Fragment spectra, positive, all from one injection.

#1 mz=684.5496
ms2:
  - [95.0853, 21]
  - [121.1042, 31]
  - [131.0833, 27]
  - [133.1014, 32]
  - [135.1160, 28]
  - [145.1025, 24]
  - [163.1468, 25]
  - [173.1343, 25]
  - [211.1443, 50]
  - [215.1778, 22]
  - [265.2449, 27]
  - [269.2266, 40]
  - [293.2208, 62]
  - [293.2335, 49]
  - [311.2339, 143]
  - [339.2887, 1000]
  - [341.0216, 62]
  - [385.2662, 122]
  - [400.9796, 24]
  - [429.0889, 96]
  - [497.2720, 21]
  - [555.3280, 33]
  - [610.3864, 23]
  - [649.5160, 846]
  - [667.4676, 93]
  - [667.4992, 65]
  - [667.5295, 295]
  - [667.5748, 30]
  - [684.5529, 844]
Likely formula C43H70O5 ([M+NH4]+, ion C43H74NO5+). Likely class: Glycerolipids. Observed at 7.6 min.
Fragment ions: 684.5529 C43H74NO5+ (precursor); 667.5295 C43H71O5+ loss of NH3; 649.5160 C43H69O4+ loss of H2O + NH3; 339.2887 C21H39O3+; 311.2339 C22H31O+

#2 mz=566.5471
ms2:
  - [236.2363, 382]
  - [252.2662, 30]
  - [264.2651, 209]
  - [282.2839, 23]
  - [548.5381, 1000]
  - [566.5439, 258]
Likely formula C36H71NO3 ([M+H]+, ion C36H72NO3+). Likely class: Sphingolipids. Observed at 7.5 min.
Fragment ions: 566.5439 C36H72NO3+ (precursor); 548.5381 C36H70NO2+ loss of H2O; 236.2363 C16H30N+

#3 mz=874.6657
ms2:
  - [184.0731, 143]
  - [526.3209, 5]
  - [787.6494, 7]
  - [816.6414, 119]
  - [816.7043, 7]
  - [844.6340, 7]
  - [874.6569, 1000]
Level 3: PC O-44:7 | C52H92NO7P | [M+H]+. Observed at 7.9 min.
Fragment ions: 874.6569 C52H93NO7P+ (precursor); 816.6414 C50H89O6P+•; 184.0731 C5H15NO4P+

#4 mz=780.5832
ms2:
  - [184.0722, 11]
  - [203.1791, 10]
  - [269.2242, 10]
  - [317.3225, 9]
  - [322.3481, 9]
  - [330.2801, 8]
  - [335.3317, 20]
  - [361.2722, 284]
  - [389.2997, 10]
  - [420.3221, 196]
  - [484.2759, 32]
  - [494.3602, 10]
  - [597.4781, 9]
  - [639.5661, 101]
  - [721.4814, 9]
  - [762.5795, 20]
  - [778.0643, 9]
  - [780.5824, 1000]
Likely formula C45H82NO7P ([M+H]+, ion C45H83NO7P+). Observed at 7.9 min.
Fragment ions: 780.5824 C45H83NO7P+ (precursor); 762.5795 C45H81NO6P+ loss of H2O; 639.5661 C43H75O3+; 361.2722 C23H37O3+; 335.3317 C23H43O+

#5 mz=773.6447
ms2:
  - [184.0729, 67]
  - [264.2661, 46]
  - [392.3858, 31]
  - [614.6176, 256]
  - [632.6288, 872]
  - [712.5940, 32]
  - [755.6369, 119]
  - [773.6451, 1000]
Composition C44H90N2O6P+; not identified further. Likely class: Organic phosphoric acids and derivatives. Observed at 8.3 min.
Fragment ions: 773.6451 C44H90N2O6P+ (precursor); 755.6369 C44H88N2O5P+ loss of H2O; 632.6288 C42H82NO2+; 614.6176 C42H80NO+; 264.2661 C18H34N+; 184.0729 C5H15NO4P+

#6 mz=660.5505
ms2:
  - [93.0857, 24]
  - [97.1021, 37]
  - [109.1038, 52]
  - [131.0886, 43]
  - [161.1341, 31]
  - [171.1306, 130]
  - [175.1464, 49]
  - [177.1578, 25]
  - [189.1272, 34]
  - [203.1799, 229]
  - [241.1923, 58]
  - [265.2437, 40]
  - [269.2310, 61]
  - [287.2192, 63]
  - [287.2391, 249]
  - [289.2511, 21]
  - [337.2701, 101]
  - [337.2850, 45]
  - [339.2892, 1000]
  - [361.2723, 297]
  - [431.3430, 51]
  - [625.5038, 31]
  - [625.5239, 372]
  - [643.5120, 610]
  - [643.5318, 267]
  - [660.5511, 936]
Composition C41H74NO5+; not identified further. Likely class: Glycerolipids. Observed at 7.7 min.
Fragment ions: 660.5511 C41H74NO5+ (precursor); 643.5318 C41H71O5+ loss of NH3; 361.2723 C23H37O3+; 339.2892 C21H39O3+; 287.2192 C16H31O4+; 203.1799 C15H23+; 175.1464 C13H19+

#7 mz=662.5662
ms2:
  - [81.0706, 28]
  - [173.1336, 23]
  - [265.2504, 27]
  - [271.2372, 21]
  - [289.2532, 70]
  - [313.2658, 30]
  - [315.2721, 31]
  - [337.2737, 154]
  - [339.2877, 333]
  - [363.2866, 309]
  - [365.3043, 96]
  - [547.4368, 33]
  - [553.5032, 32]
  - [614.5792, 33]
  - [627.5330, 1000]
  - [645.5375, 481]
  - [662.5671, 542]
Fragments are those of a diacylglycerol. Mass fits DG 38:4, C41H72O5, as [M+NH4]+. Observed at 7.9 min.
Fragment ions: 662.5671 C41H76NO5+ (precursor); 627.5330 C41H71O4+ loss of H2O + NH3; 365.3043 C23H41O3+; 363.2866 C23H39O3+; 339.2877 C21H39O3+; 337.2737 C21H37O3+; 289.2532 C20H33O+

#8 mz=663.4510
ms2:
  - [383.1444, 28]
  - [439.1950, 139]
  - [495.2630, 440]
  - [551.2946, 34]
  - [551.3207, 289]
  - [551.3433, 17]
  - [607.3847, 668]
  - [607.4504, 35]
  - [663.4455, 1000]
Formula only (level 4): C42H63O4P, [M+H]+. Observed at 7.7 min.
Fragment ions: 663.4455 C42H64O4P+ (precursor); 495.2630 C30H40O4P+

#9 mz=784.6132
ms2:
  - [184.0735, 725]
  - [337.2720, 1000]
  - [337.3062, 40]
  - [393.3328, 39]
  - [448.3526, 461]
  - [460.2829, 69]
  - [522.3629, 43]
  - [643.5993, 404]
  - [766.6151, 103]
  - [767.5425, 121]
Composition C45H87NO7P+; not identified further. Observed at 8.4 min.
Fragment ions: 643.5993 C43H79O3+; 460.2829 C23H43NO6P+; 448.3526 C24H51NO4P+; 337.2720 C21H37O3+; 184.0735 C5H15NO4P+

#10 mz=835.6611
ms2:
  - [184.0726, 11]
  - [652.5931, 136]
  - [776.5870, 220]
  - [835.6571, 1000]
Lipid SM 42:2;O2 (C47H93N2O6P, [M+Na]+); chains and positions are not fixed. Observed at 7.9 min.
Fragment ions: 835.6571 C47H93N2NaO6P+ (precursor); 776.5870 C44H84NNaO6P+ loss of C3H9N

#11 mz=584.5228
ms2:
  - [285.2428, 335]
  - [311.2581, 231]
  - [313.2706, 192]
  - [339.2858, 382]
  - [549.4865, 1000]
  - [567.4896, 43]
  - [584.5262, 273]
DG 32:1, C35H66O5, [M+NH4]+; diacylglycerol by its class-specific fragments. Observed at 7.5 min.
Fragment ions: 584.5262 C35H70NO5+ (precursor); 549.4865 C35H65O4+ loss of H2O + NH3; 311.2581 C19H35O3+; 285.2428 C17H33O3+

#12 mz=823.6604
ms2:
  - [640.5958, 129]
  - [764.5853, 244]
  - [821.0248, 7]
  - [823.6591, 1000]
Lipid SM 41:1;O2 (C46H93N2O6P, [M+Na]+); chains and positions are not fixed. Observed at 8.0 min.
Fragment ions: 823.6591 C46H93N2NaO6P+ (precursor); 764.5853 C43H84NNaO6P+ loss of C3H9N

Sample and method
Source: Homo sapiens
Material: plasma
Clinical group: control
Dataset: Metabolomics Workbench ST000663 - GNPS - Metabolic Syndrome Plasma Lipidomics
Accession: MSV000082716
